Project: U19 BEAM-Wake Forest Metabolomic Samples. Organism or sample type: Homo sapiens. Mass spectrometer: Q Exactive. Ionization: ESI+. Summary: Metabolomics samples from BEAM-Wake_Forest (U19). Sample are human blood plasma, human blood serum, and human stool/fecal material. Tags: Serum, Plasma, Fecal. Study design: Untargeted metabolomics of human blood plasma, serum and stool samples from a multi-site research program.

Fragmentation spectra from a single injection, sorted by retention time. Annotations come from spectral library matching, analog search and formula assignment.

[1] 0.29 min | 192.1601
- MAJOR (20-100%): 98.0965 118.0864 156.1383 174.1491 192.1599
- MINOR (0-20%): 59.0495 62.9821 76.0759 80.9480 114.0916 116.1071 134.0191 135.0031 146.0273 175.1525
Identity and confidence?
[M+H]+ of C9H21NO3. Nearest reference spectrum Triisopropanolamine, CC(O)CN(CC(C)O)CC(C)O; the fit is partial, so an isomer is as likely.
Assigned peaks: 59.0495: C3H7O+; 98.0965: C6H12N+ loss of C3H10O3; 114.0916: C6H12NO+ loss of C3H10O2; 116.1071: C6H14NO+ loss of C3H8O2; 156.1383: C9H18NO+ loss of 2 H2O; 174.1491: C9H20NO2+ loss of H2O; 192.1599: C9H22NO3+ precursor

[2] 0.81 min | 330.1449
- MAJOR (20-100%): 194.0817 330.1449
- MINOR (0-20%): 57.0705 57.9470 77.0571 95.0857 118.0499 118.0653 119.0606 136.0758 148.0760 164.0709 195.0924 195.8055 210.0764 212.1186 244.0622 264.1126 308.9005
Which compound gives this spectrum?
Ion formula probably C17H20N3O4+.
Assigned peaks: 57.0705: C4H9+; 95.0857: C7H11+; 118.0499: C4H8NO3+; 118.0653: C8H8N+; 119.0606: C7H7N2+; 136.0758: C8H10NO+; 148.0760: C9H10NO+; 164.0709: C9H10NO2+; 194.0817: C10H12NO3+; 195.0924: C13H11N2+; 210.0764: C10H12NO4+; 212.1186: C13H14N3+; 264.1126: C16H14N3O+ loss of CH6O3; 330.1449: C17H20N3O4+ precursor

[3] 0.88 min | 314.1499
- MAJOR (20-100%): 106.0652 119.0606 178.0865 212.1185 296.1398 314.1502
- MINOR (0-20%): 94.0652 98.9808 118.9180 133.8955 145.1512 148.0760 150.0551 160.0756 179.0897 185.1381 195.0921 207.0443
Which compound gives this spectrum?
C17H20N3O3+; most likely C17H19N3O3 as [M+H]+. No structure assigned.
Assigned peaks: 94.0652: C6H8N+; 106.0652: C7H8N+; 119.0606: C7H7N2+; 148.0760: C9H10NO+; 150.0551: C8H8NO2+; 160.0756: C10H10NO+; 178.0865: C10H12NO2+; 195.0921: C13H11N2+; 212.1185: C13H14N3+; 296.1398: C17H18N3O2+ loss of H2O; 314.1502: C17H20N3O3+ precursor
